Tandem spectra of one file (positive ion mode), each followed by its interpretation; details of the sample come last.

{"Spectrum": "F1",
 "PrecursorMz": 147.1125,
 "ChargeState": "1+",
 "peaks": {"72.081": [999, "C4H10N+ loss of C2H5NO2"], "44.050": [329, "C2H6N+ loss of C4H9NO2"], "107.085": 182, "93.045": 174, "102.056": [74, "C4H8NO2+ loss of C2H7N"], "43.055": [70, "C3H7+ loss of C3H8N2O2"], "56.050": [70, "C3H6N+ loss of C3H9NO2"], "70.066": 24, "46.066": 20, "107.108": 20}}
Call: Composition C6H15N2O2+; not identified further. tR 30.1 min.

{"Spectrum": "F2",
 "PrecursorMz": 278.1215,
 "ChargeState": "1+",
 "peaks": {"128.070": [999, "C6H10NO2+ loss of C5H10O5"], "242.102": [879, "C11H16NO5+ loss of 2 H2O"], "260.112": [457, "C11H18NO6+ loss of H2O"], "116.070": [394, "C5H10NO2+ loss of C6H10O5"], "214.107": [350, "C10H16NO4+ loss of CH2O2 + H2O"], "232.115": 349, "198.111": [223, "C10H16NO3+ loss of CH4O4"], "70.065": [215, "C4H8N+"], "109.101": [193, "C8H13+ loss of C3H7NO7"], "45.033": [98, "C2H5O+"]}}
Call: Likely formula C11H19NO7 ([M+H]+, ion C11H20NO7+). tR 30.3 min.
Structure candidates for C11H19NO7 [M+H]+, most likely first: 0.26 N-(1-Deoxy-1-fructosyl)proline, O=C(O)C1CCCN1CC1(O)OC(CO)C(O)C1O | 0.16 O=C(O)C1CCCN1CC1(O)OCC(O)C(O)C1O | 0.04 O=C(OCC1OC(O)C(O)C(O)C1O)C1CCCN1 | 0.04 O=CC(O)C(O)C(O)C(O)CN1CCCC1C(=O)O (in silico) | 0.50 none of these

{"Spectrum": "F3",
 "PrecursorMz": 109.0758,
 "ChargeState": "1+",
 "peaks": {"109.076": [999, "C6H9N2+ (precursor)"], "92.050": [805, "C6H6N+ loss of NH3"], "67.042": 764, "68.049": [710, "C4H6N+ loss of C2H3N"], "82.066": [459, "C5H8N+ loss of HCN"], "53.039": [319, "C4H5+ loss of C2H4N2"], "82.051": 281, "55.055": [281, "C4H7+ loss of C2H2N2"], "41.038": [272, "C3H5+ loss of C3H4N2"], "81.070": 183}}
Call: Composition C6H9N2+; not identified further. tR 32.3 min.

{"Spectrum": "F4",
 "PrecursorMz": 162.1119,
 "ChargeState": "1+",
 "peaks": {"60.080": [999, "C3H10N+ loss of C4H6O3"], "57.033": [379, "C3H5O+ loss of C4H11NO2"], "46.065": 332, "43.018": [225, "C2H3O+ loss of C5H13NO2"], "102.091": [225, "C5H12NO+ loss of C2H4O2"], "95.025": 121, "85.027": [118, "C4H5O2+ loss of C3H11NO"], "134.057": 100, "103.039": [95, "C4H7O3+ loss of C3H9N"], "57.066": 11}}
Call: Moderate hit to Carnitine, C[N+](C)(C)CC(O)CC(=O)O; C7H16NO3 as [M]+. The formula is firmer than the structure. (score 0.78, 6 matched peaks). tR 32.4 min.

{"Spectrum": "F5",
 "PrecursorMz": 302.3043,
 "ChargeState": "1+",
 "peaks": {"302.305": [999, "C18H40NO2+ (precursor)"], "284.295": [135, "C18H38NO+ loss of H2O"], "88.075": [116, "C4H10NO+"], "45.034": [103, "C2H5O+"], "99.043": 79, "106.086": [74, "C4H12NO2+ loss of C14H28"], "149.053": 60, "71.086": [56, "C5H11+"], "182.077": 42, "57.070": [38, "C4H9+"]}}
Call: Composition C18H40NO2+; not identified further. tR 32.7 min.
Structure candidates, most likely first: 0.30 2,2'-(Tetradecylimino)diethanol, CCCCCCCCCCCCCCN(CCO)CCO as [M+H]+ | 0.11 stearic acid, CCCCCCCCCCCCCCCCCC(=O)O as [M+NH4]+ | 0.59 none of these

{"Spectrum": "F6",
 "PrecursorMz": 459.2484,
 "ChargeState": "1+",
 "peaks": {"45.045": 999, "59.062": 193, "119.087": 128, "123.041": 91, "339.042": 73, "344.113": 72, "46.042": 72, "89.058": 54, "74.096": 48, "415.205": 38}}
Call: Not annotated. tR 33.1 min.

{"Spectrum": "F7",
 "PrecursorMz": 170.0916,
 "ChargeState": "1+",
 "peaks": {"124.087": [999, "C6H10N3+ loss of CH2O2"], "83.060": [136, "C4H7N2+ loss of C3H5NO2"], "109.076": [114, "C6H9N2+ loss of CH3NO2"], "52.948": 107, "96.937": 96, "96.069": 91, "93.066": [61, "C2H9N2O2+ loss of C5H3N"], "125.074": 57, "81.045": 36, "81.069": 29}}
Call: Likely formula C7H11N3O2 ([M+H]+, ion C7H12N3O2+). tR 33.2 min.
Structure candidates for C7H11N3O2 [M+H]+, most likely first: 0.26 1-Methyl-L-histidine, Cn1cnc(CC(N)C(=O)O)c1 | 0.03 2-amino-3-(2-methyl-1H-imidazol-5-yl)propanoic acid, Cc1ncc(CC(N)C(=O)O)[nH]1 | 0.71 none of these

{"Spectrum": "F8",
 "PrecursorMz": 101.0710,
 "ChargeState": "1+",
 "peaks": {"56.050": [999, "C3H6N+ loss of CH3NO"], "84.044": [781, "C4H6NO+ loss of NH3"], "41.039": [646, "C3H5+ loss of CH4N2O"], "73.083": 93, "66.033": [40, "C4H4N+ loss of H2O + NH3"], "56.077": 21, "71.068": 11}}
Call: Composition C4H9N2O+; not identified further. tR 33.4 min.

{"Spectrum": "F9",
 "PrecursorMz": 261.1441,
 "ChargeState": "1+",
 "peaks": {"86.096": [999, "C5H12N+ loss of C6H9NO5"], "84.044": [506, "C4H6NO+ loss of C7H15NO4"], "217.047": 265, "198.113": [265, "C10H16NO3+ loss of CH5NO2"], "226.126": 179, "132.103": [164, "C6H14NO2+ loss of C5H7NO3"], "152.106": [113, "C9H14NO+ loss of C2H7NO4"], "233.117": 102, "72.081": [94, "C4H10N+ loss of C7H11NO5"], "218.174": 85}}
Call: Likely formula C11H20N2O5 ([M+H]+, ion C11H21N2O5+). tR 33.5 min.
Structure candidates for C11H20N2O5 [M+H]+, most likely first: 0.19 gamma-Glutamylleucine, CC(C)CC(NC(=O)CCC(N)C(=O)O)C(=O)O | 0.11 gamma-Glu-Ile, CCC(C)C(NC(=O)CCC(N)C(=O)O)C(=O)O | 0.09 Glu-Leu, CC(C)CC(NC(=O)C(N)CCC(=O)O)C(=O)O | 0.61 none of these

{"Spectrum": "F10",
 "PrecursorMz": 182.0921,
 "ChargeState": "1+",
 "peaks": {"95.060": [999, "C5H7N2+ loss of C3H5NO2"], "109.076": [645, "C6H9N2+ loss of C2H3NO2"], "164.083": 160, "182.089": 134, "136.086": [126, "C7H10N3+ loss of CH2O2"], "67.041": 124, "98.058": 80, "147.052": 63, "67.053": [58, "C5H7+ loss of C3H5N3O2"], "55.054": [56, "C4H7+ loss of C4H5N3O2"]}}
Call: Likely formula C8H11N3O2 ([M+H]+, ion C8H12N3O2+). Class: Carboxylic acids and derivatives. tR 33.5 min.
Structure candidates for C8H11N3O2 [M+H]+, most likely first: 0.36 CC1NC(C(=O)O)Cc2[nH]cnc21 | 0.10 CC1(C(=O)O)Cc2nc[nH]c2CN1 | 0.04 CC1(C(=O)O)NCCc2[nH]cnc21 | 0.03 Cn1cnc2c1CC(C(=O)O)NC2 | 0.47 none of these

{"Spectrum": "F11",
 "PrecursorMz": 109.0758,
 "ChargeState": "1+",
 "peaks": {"67.042": 999, "109.075": [997, "C6H9N2+ (precursor)"], "80.049": [732, "C5H6N+ loss of CH3N"], "55.054": [557, "C4H7+ loss of C2H2N2"], "43.055": [526, "C3H7+ loss of C3H2N2"], "54.035": 516, "82.065": [224, "C5H8N+ loss of HCN"], "93.055": 87, "54.065": 37, "80.084": 21}}
Call: Likely formula C6H8N2 ([M+H]+, ion C6H9N2+). tR 33.6 min.

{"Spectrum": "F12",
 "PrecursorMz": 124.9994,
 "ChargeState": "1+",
 "peaks": {"98.984": [999, "H4O4P+ loss of C2H2"], "45.034": [686, "C2H5O+ loss of HPO3"], "80.974": [456, "H2O3P+ loss of C2H4O"], "42.034": 107, "124.999": [60, "C2H6O4P+ (precursor)"], "84.060": 45, "84.043": 36, "56.050": 32, "83.060": 28, "109.077": 20}}
Call: Composition C2H6O4P+; not identified further. May be an in-source fragment. tR 34.9 min.

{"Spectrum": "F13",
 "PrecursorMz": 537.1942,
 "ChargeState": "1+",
 "peaks": {"280.091": [999, "C8H20NNaO6P+"], "104.107": [244, "C5H14NO+"], "221.017": 117, "537.193": [100, "C16H40N2NaO12P2+ (precursor)"], "281.097": 46, "282.281": 17, "86.095": 16}}
Call: Composition C16H40N2NaO12P2+; not identified further. tR 35.0 min.

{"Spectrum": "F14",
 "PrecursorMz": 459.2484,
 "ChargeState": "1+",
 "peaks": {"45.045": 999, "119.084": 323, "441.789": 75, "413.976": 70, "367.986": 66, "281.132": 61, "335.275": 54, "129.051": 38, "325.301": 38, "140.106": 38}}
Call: Unassigned. tR 35.4 min.

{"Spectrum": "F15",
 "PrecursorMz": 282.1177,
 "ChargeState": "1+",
 "peaks": {"144.065": [999, "C6H10NO3+ loss of C4H10O5"], "120.065": [847, "C4H10NO3+ loss of C6H10O5"], "97.028": [735, "C5H5O2+ loss of C5H15NO6"], "246.098": [672, "C10H16NO6+ loss of 2 H2O"], "140.069": 652, "200.092": [603, "C9H14NO4+ loss of CH6O4"], "198.075": [578, "C9H12NO4+ loss of CH8O4"], "127.037": 569, "98.061": [510, "C5H8NO+ loss of C5H12O7"], "264.106": [425, "C10H18NO7+ loss of H2O"]}}
Call: Likely formula C10H19NO8 ([M+H]+, ion C10H20NO8+). tR 35.8 min.
Structure candidates for C10H19NO8 [M+H]+, most likely first: 0.09 CC(O)C(NCC1(O)OCC(O)C(O)C1O)C(=O)O | 0.06 CC(O)C(NCC(=O)C(O)C(O)C(O)CO)C(=O)O | 0.06 CC(O)C(NC(C=O)C(O)C(O)C(O)CO)C(=O)O (in silico) | 0.04 N-(1-Deoxy-1-fructosyl)threonine, CC(O)C(NCC1(O)OC(CO)C(O)C1O)C(=O)O | 0.75 none of these

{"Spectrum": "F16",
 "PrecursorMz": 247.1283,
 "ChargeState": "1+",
 "peaks": {"72.081": [999, "C4H10N+ loss of C6H9NO5"], "84.044": [410, "C4H6NO+ loss of C6H13NO4"], "184.097": [250, "C9H14NO3+ loss of CH5NO2"], "118.085": [116, "C5H12NO2+ loss of C5H7NO3"], "106.085": 111, "156.104": 95, "124.085": 91, "110.027": 86, "86.060": [80, "C4H8NO+ loss of C6H11NO4"], "56.051": [64, "C3H6N+ loss of C7H13NO5"]}}
Call: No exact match. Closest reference: gamma-Glutamylleucine, CC(C)CC(NC(=O)CCC(N)C(=O)O)C(=O)O ([M+H]+ 261.1445), shifted by -14.0157 (-CH2). So [M+H]+ of C10H18N2O5. Treat the relationship as a lead only. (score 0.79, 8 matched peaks). tR 36.5 min.

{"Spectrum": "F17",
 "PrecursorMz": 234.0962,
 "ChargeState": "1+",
 "peaks": {"102.054": [999, "C4H8NO2+ loss of C5H8O4"], "112.039": [801, "C5H6NO2+ loss of C4H10O4"], "143.058": 664, "74.059": 654, "216.085": [645, "C9H14NO5+ loss of H2O"], "188.092": [638, "C8H14NO4+ loss of CH2O2"], "152.069": 600, "168.065": [567, "C8H10NO3+ loss of CH6O3"], "90.056": [564, "C3H8NO2+ loss of C6H8O4"], "44.051": 496}}
Call: Composition C9H16NO6+; not identified further. tR 36.5 min.
Structure candidates for C9H17NO7 [M+H-H2O]+, most likely first: 0.08 CC(NC(C=O)C(O)C(O)C(O)CO)C(=O)O | 0.04 CC(NCC(=O)C(O)C(O)C(O)CO)C(=O)O | 0.88 none of these

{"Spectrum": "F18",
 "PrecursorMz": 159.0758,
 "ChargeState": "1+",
 "peaks": {"70.065": [999, "C4H8N+ loss of C2H3NO3"], "113.071": [128, "C5H9N2O+ loss of CH2O2"], "43.055": [109, "C3H7+ loss of C3H4N2O3"], "114.056": [45, "C5H8NO2+ loss of CH3NO"], "71.049": [42, "C4H7O+ loss of C2H4N2O2"], "86.060": 20, "41.039": 19, "68.050": 17, "115.086": 12, "159.074": 12}}
Call: Likely formula C6H10N2O3 ([M+H]+, ion C6H11N2O3+). tR 36.7 min.

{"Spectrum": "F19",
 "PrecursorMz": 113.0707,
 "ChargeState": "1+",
 "peaks": {"70.066": [999, "C4H8N+ loss of HNCO"], "43.055": [660, "C3H7+ loss of C2H2N2O"], "41.039": [123, "C3H5+ loss of C2H4N2O"], "68.048": 99, "72.081": 49, "67.053": 45, "85.075": 28, "44.013": 22}}
Call: Likely formula C5H8N2O ([M+H]+, ion C5H9N2O+). tR 36.7 min.

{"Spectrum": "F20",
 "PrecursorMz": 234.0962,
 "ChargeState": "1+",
 "peaks": {"74.061": [999, "C3H8NO+ loss of C6H8O5"], "56.050": [814, "C3H6N+ loss of C6H10O6"], "188.091": [724, "C8H14NO4+ loss of CH2O2"], "102.056": [447, "C4H8NO2+ loss of C5H8O4"], "44.050": [440, "C2H6N+ loss of C7H10O6"], "97.028": [438, "C5H5O2+ loss of C4H11NO4"], "170.083": 424, "90.053": 338, "140.071": [327, "C7H10NO2+ loss of C2H6O4"], "85.029": [314, "C4H5O2+ loss of C5H11NO4"]}}
Call: Composition C9H16NO6+; not identified further. Class: Carboxylic acids and derivatives. tR 37.1 min.

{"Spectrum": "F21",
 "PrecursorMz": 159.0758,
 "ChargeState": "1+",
 "peaks": {"70.066": [999, "C4H8N+ loss of C2H3NO3"], "43.054": [267, "C3H7+ loss of C3H4N2O3"], "86.060": [146, "C4H8NO+ loss of C2H3NO2"], "113.066": 145, "57.935": 120, "69.950": 114, "68.050": [107, "C4H6N+ loss of C2H5NO3"], "85.075": [106, "C4H9N2+ loss of C2H2O3"], "71.048": [105, "C4H7O+ loss of C2H4N2O2"], "114.052": 79}}
Call: Likely formula C6H10N2O3 ([M+H]+, ion C6H11N2O3+). tR 37.3 min.
Structure candidates for C6H10N2O3 [M+H]+, most likely first: 0.06 6-methyl-2-oxo-1,3-diazinane-4-carboxylic acid, CC1CC(C(=O)O)NC(=O)N1 | 0.04 2-oxo-1,3-diazepane-4-carboxylic acid, O=C1NCCCC(C(=O)O)N1 | 0.90 none of these

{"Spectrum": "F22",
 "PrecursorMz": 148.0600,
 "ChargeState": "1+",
 "peaks": {"84.044": [999, "C4H6NO+ loss of CH2O2 + H2O"], "56.050": [215, "C3H6N+ loss of C2H4O4"], "41.039": [126, "C3H5+ loss of C2H5NO4"], "72.936": 32, "102.053": 21, "85.029": [21, "C4H5O2+ loss of CH5NO2"], "131.060": 13, "78.999": 11}}
Call: glutamic acid, C5H9NO4, [M+H]+, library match (level 2). SMILES NC(CCC(=O)O)C(=O)O. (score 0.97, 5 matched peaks). tR 38.0 min.

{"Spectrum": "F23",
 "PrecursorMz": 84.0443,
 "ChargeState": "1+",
 "peaks": {"56.050": [999, "C3H6N+ loss of CO"], "84.044": [228, "C4H6NO+ (precursor)"], "41.039": [167, "C3H5+ loss of HNCO"], "42.034": 30, "55.018": 23, "66.034": 17, "68.049": 16, "44.012": 15}}
Call: Composition C4H6NO+; not identified further. tR 38.1 min.

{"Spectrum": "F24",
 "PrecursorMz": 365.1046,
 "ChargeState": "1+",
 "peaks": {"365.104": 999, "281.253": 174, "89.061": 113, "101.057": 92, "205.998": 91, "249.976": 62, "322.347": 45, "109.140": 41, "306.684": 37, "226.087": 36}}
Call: No annotation. tR 38.2 min.

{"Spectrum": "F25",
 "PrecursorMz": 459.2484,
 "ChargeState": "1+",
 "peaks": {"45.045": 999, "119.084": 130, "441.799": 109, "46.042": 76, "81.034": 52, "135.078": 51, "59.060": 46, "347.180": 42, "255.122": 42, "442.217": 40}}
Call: No confident match or formula. tR 38.2 min.

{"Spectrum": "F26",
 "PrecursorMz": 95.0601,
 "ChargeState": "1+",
 "peaks": {"68.050": [999, "C4H6N+ loss of HCN"], "41.039": [765, "C3H5+ loss of C2H2N2"], "95.060": [488, "C5H7N2+ (precursor)"], "41.021": 114, "54.032": 111, "78.033": [101, "C5H4N+ loss of NH3"], "42.034": [89, "C2H4N+ loss of C3H3N"], "79.053": 72, "67.054": 71, "53.037": 39}}
Call: Likely formula C5H6N2 ([M+H]+, ion C5H7N2+). tR 38.5 min.

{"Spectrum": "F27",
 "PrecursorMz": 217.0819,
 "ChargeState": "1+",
 "peaks": {"102.055": [999, "C4H8NO2+ loss of C4H5NO3"], "58.065": [333, "C3H8N+ loss of C5H5NO5"], "56.049": [138, "C3H6N+ loss of C5H7NO5"], "143.078": 135, "189.088": [108, "C7H13N2O4+ loss of CO"], "157.080": 99, "44.049": [92, "C2H6N+ loss of C6H7NO5"], "157.095": 76, "70.064": [62, "C4H8N+ loss of C4H5NO5"], "68.050": [49, "C4H6N+ loss of C4H7NO5"]}}
Call: Likely formula C8H12N2O5 ([M+H]+, ion C8H13N2O5+). Class: Carboxylic acids and derivatives. tR 38.6 min.
Structure candidates, most likely first: 0.39 2-[4-(carboxymethyl)-3-oxopiperazin-1-yl]acetic acid, O=C(O)CN1CCN(CC(=O)O)C(=O)C1 as [M+H]+ | 0.10 Ethylenediaminetriacetic acid, O=C(O)CNCCN(CC(=O)O)CC(=O)O as [M+H-H2O]+ | 0.51 none of these

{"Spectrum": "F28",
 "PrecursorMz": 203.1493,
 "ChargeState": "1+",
 "peaks": {"70.066": [999, "C4H8N+ loss of C4H11N3O2"], "116.070": [311, "C5H10NO2+ loss of C3H9N3"], "88.085": 196, "172.105": 165, "46.065": [142, "C2H8N+ loss of C6H11N3O2"], "203.147": 136, "121.956": 136, "71.060": [130, "C3H7N2+ loss of C5H12N2O2"], "158.126": 112, "126.101": 79}}
Call: Likely formula C8H18N4O2 ([M+H]+, ion C8H19N4O2+). tR 38.8 min.

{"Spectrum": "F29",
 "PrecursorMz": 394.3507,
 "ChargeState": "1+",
 "peaks": {"195.123": [999, "C8H19O5+ loss of C13H29N"], "89.059": 776, "133.085": 636, "177.111": 349, "189.162": [279, "C14H21+"], "45.034": [238, "C2H5O+"], "378.150": 231, "309.176": 182, "222.140": 140, "292.114": 53}}
Call: Likely formula C21H44O5 ([M+NH4]+, ion C21H48NO5+). Class: Organooxygen compounds. tR 39.0 min.
Structure candidates for C21H44O5 [M+NH4]+, most likely first: 0.16 2-[2-[2-(2-tridecoxyethoxy)ethoxy]ethoxy]ethanol, CCCCCCCCCCCCCOCCOCCOCCOCCO | 0.03 CCCCCCCCCCCC(C)OCCOCCOCCOCCO (in silico) | 0.81 none of these

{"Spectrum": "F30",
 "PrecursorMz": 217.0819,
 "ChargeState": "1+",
 "peaks": {"102.055": [999, "C4H8NO2+ loss of C4H5NO3"], "56.050": [501, "C3H6N+ loss of C5H7NO5"], "143.082": [216, "C6H11N2O2+ loss of C2H2O3"], "44.050": [154, "C2H6N+ loss of C6H7NO5"], "114.053": 103, "171.075": [72, "C7H11N2O3+ loss of CH2O2"], "69.069": [69, "C5H9+ loss of C3H4N2O5"], "70.064": [53, "C4H8N+ loss of C4H5NO5"], "157.095": 31, "102.094": 30}}
Call: Likely formula C8H12N2O5 ([M+H]+, ion C8H13N2O5+). tR 39.2 min.
Structure candidates, most likely first: 0.39 2-[4-(carboxymethyl)-3-oxopiperazin-1-yl]acetic acid, O=C(O)CN1CCN(CC(=O)O)C(=O)C1 as [M+H]+ | 0.10 Ethylenediaminetriacetic acid, O=C(O)CNCCN(CC(=O)O)CC(=O)O as [M+H-H2O]+ | 0.51 none of these

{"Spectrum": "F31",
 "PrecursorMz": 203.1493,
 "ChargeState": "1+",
 "peaks": {"70.065": [999, "C4H8N+ loss of C4H11N3O2"], "46.065": [459, "C2H8N+ loss of C6H11N3O2"], "71.061": [359, "C3H7N2+ loss of C5H12N2O2"], "158.127": 216, "116.071": [130, "C5H10NO2+ loss of C3H9N3"], "185.990": 120, "88.087": [89, "C3H10N3+ loss of C5H9NO2"], "112.085": 68, "173.120": 66, "53.939": 63}}
Call: Likely formula C8H18N4O2 ([M+H]+, ion C8H19N4O2+). Class: Carboxylic acids and derivatives. tR 39.3 min.

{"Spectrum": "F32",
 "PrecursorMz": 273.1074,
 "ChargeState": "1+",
 "peaks": {"130.050": [999, "C5H8NO3+ loss of C6H9NO3"], "97.029": [961, "C5H5O2+ loss of C6H12N2O4"], "84.044": [468, "C4H6NO+ loss of C7H11NO5"], "208.060": [293, "C10H10NO4+ loss of CH7NO2"], "81.034": [208, "C5H5O+ loss of C6H12N2O5"], "186.076": [208, "C8H12NO4+ loss of C3H5NO2"], "142.049": [200, "C6H8NO3+ loss of C5H9NO3"], "96.045": [190, "C5H6NO+ loss of C6H11NO5"], "186.103": 175, "162.051": 154}}
Call: Tentative composition C11H17N2O6+. tR 39.3 min.

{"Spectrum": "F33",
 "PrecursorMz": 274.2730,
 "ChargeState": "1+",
 "peaks": {"274.274": [999, "C16H36NO2+ (precursor)"], "57.070": [157, "C4H9+"], "88.075": [100, "C4H10NO+ loss of C12H26O"], "256.260": 96, "70.065": [94, "C4H8N+"], "106.086": [78, "C4H12NO2+ loss of C12H24"], "71.084": [70, "C5H11+"], "102.090": [57, "C5H12NO+ loss of C11H24O"], "86.096": [36, "C5H12N+ loss of C11H24O2"], "84.081": [36, "C5H10N+ loss of C11H26O2"]}}
Call: Composition C16H36NO2+; not identified further. tR 39.5 min.
Structure candidates, most likely first: 0.46 Lauryldiethanolamine, CCCCCCCCCCCCN(CCO)CCO as [M+H]+ | 0.09 Palmitic acid, CCCCCCCCCCCCCCCC(=O)O as [M+NH4]+ | 0.45 none of these

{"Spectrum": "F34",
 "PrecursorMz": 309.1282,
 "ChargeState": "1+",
 "peaks": {"130.050": [999, "C5H8NO3+ loss of C6H13NO5"], "208.060": [972, "C10H10NO4+ loss of CH11NO4"], "225.086": [675, "C10H13N2O4+ loss of CH8O4"], "97.029": [456, "C5H5O2+"], "273.107": [405, "C11H17N2O6+ loss of 2 H2O"], "256.081": [204, "C11H14NO6+ loss of 2 H2O + NH3"], "238.070": [193, "C11H12NO5+ loss of H9NO3"], "84.044": [164, "C4H6NO+"], "81.034": [153, "C5H5O+"], "147.076": [140, "C5H11N2O3+ loss of C6H10O5"]}}
Call: Likely formula C11H20N2O8 ([M+H]+, ion C11H21N2O8+). tR 39.7 min.
Structure candidates for C11H20N2O8 [M+H]+, most likely first: 0.45 NC(=O)CCC(NCC(=O)C(O)C(O)C(O)CO)C(=O)O | 0.03 NC(=O)CCC(NC(C=O)C(O)C(O)C(O)CO)C(=O)O (in silico) | 0.52 none of these

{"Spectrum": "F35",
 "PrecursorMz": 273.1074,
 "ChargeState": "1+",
 "peaks": {"130.050": [999, "C5H8NO3+ loss of C6H9NO3"], "97.028": [984, "C5H5O2+ loss of C6H12N2O4"], "84.044": [637, "C4H6NO+ loss of C7H11NO5"], "208.061": [588, "C10H10NO4+ loss of CH7NO2"], "166.085": [285, "C9H12NO2+ loss of C2H5NO4"], "110.059": [240, "C6H8NO+ loss of C5H9NO5"], "122.062": 231, "79.053": [213, "C6H7+ loss of C5H10N2O6"], "142.048": 213, "227.172": 199}}
Call: Tentative composition C11H17N2O6+. tR 39.9 min.

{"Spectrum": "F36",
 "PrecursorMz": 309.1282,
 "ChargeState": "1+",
 "peaks": {"208.060": [999, "C10H10NO4+ loss of CH11NO4"], "225.086": [656, "C10H13N2O4+ loss of CH8O4"], "273.105": 640, "130.049": [629, "C5H8NO3+ loss of C6H13NO5"], "84.044": [257, "C4H6NO+"], "127.039": [250, "C6H7O3+ loss of C5H14N2O5"], "142.049": [248, "C6H8NO3+ loss of C5H13NO5"], "97.028": [234, "C5H5O2+"], "192.063": 229, "237.085": [225, "C11H13N2O4+ loss of H8O4"]}}
Call: Likely formula C11H20N2O8 ([M+H]+, ion C11H21N2O8+). tR 40.2 min.
Structure candidates for C11H20N2O8 [M+H]+, most likely first: 0.45 NC(=O)CCC(NCC(=O)C(O)C(O)C(O)CO)C(=O)O | 0.03 NC(=O)CCC(NC(C=O)C(O)C(O)C(O)CO)C(=O)O (in silico) | 0.52 none of these

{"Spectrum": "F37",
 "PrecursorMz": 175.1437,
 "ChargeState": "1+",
 "peaks": {"84.081": [999, "C5H10N+ loss of C3H9NO2"], "130.087": [192, "C6H12NO2+ loss of C2H7N"], "130.123": [164, "C7H16NO+ loss of CH3NO"], "56.049": [94, "C3H6N+ loss of C5H13NO2"], "67.055": [81, "C5H7+ loss of C3H12N2O2"], "77.033": 60, "139.124": 40, "85.063": 36, "55.051": 30, "147.091": 25}}
Call: C8H18N2O2, seen as [M+H]+. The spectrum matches N6,N6-Dimethyllysine, CN(C)CCCCC(N)C(=O)O (MSI level 2). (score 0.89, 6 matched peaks). tR 41.3 min.

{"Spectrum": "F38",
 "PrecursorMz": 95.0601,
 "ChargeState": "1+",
 "peaks": {"95.060": [999, "C5H7N2+ (precursor)"], "41.039": [351, "C3H5+ loss of C2H2N2"], "68.050": [285, "C4H6N+ loss of HCN"], "54.034": [256, "C3H4N+ loss of C2H3N"], "55.041": 204, "79.054": 168, "80.036": [145, "C4H4N2+•"], "56.050": [125, "C3H6N+ loss of C2HN"], "78.033": [80, "C5H4N+ loss of NH3"], "65.037": 68}}
Call: Composition C5H7N2+; not identified further. Class: Diazines. tR 41.6 min.

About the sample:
Species: Homo sapiens
MS platform: 6545 Q-TOF LC/MS
Dose: 5 uL injection
Study: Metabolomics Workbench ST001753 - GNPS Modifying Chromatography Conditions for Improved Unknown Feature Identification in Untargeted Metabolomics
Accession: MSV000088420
